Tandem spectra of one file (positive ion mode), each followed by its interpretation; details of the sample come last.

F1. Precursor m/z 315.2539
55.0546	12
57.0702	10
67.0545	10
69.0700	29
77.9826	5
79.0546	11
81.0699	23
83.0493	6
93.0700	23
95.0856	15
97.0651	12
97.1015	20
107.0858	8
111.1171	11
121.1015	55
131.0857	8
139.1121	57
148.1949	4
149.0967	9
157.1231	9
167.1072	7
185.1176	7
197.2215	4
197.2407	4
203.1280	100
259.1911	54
Neutral formula C18H34O4 ([M+H]+); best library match Dibutyl sebacate, SMILES CCCCOC(=O)CCCCCCCCC(=O)OCCCC. (Lipids and lipid-like molecules > Fatty Acyls). Retention time: 3.3 min.
Annotated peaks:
259.1911: C14H27O4+ (C4H8 lost)
203.1280: C10H19O4+
185.1176: C10H17O3+
167.1072: C10H15O2+
157.1231: C9H17O2+
149.0967: C10H13O+
139.1121: C9H15O+
131.0857: C10H11+
121.1015: C9H13+
111.1171: C8H15+
107.0858: C8H11+
97.1015: C7H13+
97.0651: C6H9O+
95.0856: C7H11+
93.0700: C7H9+
83.0493: C5H7O+
81.0699: C6H9+
79.0546: C6H7+
69.0700: C5H9+
67.0545: C5H7+
57.0702: C4H9+
55.0546: C4H7+

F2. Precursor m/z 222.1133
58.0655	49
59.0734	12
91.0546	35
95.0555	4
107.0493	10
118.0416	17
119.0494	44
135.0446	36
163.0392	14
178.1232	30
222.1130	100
The ion is C12H16NO3+. Confidence 1.00. Retention time: 3.3 min.
Annotated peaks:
222.1130: precursor
178.1232: C11H16NO+ (CO2 lost)
163.0392: C9H7O3+ (C3H9N lost)
135.0446: C8H7O2+ (C4H9NO lost)
119.0494: C8H7O+
118.0416: C8H6O+•
107.0493: C7H7O+
91.0546: C7H7+
58.0655: C3H8N+

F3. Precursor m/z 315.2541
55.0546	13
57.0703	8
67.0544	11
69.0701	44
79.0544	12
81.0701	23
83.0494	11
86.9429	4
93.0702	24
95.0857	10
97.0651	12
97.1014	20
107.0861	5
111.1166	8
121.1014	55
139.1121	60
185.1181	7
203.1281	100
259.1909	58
[M+H]+ of Dibutyl sebacate (C18H34O4); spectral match. C(CCCCCCC(=O)OCCCC)CC(=O)OCCCC. Class: Lipids and lipid-like molecules / Fatty Acyls. Retention time: 3.4 min.
Annotated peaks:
259.1909: C14H27O4+ (C4H8 lost)
203.1281: C10H19O4+
185.1181: C10H17O3+
139.1121: C9H15O+
121.1014: C9H13+
111.1166: C8H15+
107.0861: C8H11+
97.1014: C7H13+
97.0651: C6H9O+
95.0857: C7H11+
93.0702: C7H9+
83.0494: C5H7O+
81.0701: C6H9+
79.0544: C6H7+
69.0701: C5H9+
67.0544: C5H7+
57.0703: C4H9+
55.0546: C4H7+

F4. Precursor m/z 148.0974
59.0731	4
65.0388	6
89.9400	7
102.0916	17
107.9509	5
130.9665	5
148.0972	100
The ion is C6H14NO3+. Confidence 1.00. Retention time: 3.4 min.
Annotated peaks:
148.0972: precursor
102.0916: C5H12NO+ (CH2O2 lost)
65.0388: C5H5+ (CH9NO3 lost)

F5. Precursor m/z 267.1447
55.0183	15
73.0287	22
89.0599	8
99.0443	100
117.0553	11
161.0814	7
C11H23O7+; most likely C11H22O7 as [M+H]+. No structure assigned. Confidence 0.99. Retention time: 3.4 min.
Annotated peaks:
161.0814: C7H13O4+
117.0553: C5H9O3+
99.0443: C5H7O2+
89.0599: C4H9O2+
73.0287: C3H5O2+
55.0183: C3H3O+
Chance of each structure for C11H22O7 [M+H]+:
O=C(O)CCOCCOCCOCCOCCO (in silico): 0.04
O=C(CCO)OCCOCCOCCOCCO (in silico): 0.03
O=C(CCOCCO)OCCOCCOCCO (in silico): 0.03
not listed: 0.90

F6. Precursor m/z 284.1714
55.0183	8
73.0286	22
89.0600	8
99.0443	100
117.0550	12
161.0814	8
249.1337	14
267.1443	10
The ion is C11H26NO7+. Confidence 1.00. Retention time: 3.4 min.
Annotated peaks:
267.1443: C11H23O7+ (NH3 lost)
249.1337: C11H21O6+ (H2O + NH3 lost)
117.0550: C5H9O3+
99.0443: C5H7O2+
89.0600: C4H9O2+
73.0286: C3H5O2+
55.0183: C3H3O+

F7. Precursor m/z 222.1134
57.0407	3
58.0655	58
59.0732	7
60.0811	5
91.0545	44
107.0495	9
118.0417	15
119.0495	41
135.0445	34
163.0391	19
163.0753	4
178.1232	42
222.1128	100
The ion is C12H16NO3+. Confidence 1.00. Retention time: 3.4 min.
Annotated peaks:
222.1128: precursor
178.1232: C11H16NO+ (CO2 lost)
163.0753: C10H11O2+ (C2H5NO lost)
163.0391: C9H7O3+ (C3H9N lost)
135.0445: C8H7O2+ (C4H9NO lost)
119.0495: C8H7O+
118.0417: C8H6O+•
107.0495: C7H7O+
91.0545: C7H7+
60.0811: C3H10N+
58.0655: C3H8N+

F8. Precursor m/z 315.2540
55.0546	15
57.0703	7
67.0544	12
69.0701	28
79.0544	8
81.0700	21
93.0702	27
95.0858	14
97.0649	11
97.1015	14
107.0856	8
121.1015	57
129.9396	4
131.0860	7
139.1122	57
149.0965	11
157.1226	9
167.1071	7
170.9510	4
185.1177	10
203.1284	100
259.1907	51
C18H34O4, seen as [M+H]+. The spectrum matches Dibutyl sebacate, CCCCOC(=O)CCCCCCCCC(=O)OCCCC (MSI level 2). (Lipids and lipid-like molecules > Fatty Acyls). Retention time: 3.4 min.
Annotated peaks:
259.1907: C14H27O4+ (C4H8 lost)
203.1284: C10H19O4+
185.1177: C10H17O3+
167.1071: C10H15O2+
157.1226: C9H17O2+
149.0965: C10H13O+
139.1122: C9H15O+
131.0860: C10H11+
121.1015: C9H13+
107.0856: C8H11+
97.1015: C7H13+
97.0649: C6H9O+
95.0858: C7H11+
93.0702: C7H9+
81.0700: C6H9+
79.0544: C6H7+
69.0701: C5H9+
67.0544: C5H7+
57.0703: C4H9+
55.0546: C4H7+

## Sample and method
Instrument: Q Exactive
Run type: blank
Data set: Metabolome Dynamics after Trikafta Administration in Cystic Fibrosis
Tags: Cystic fibrosis, TRIKAFTA
Accession: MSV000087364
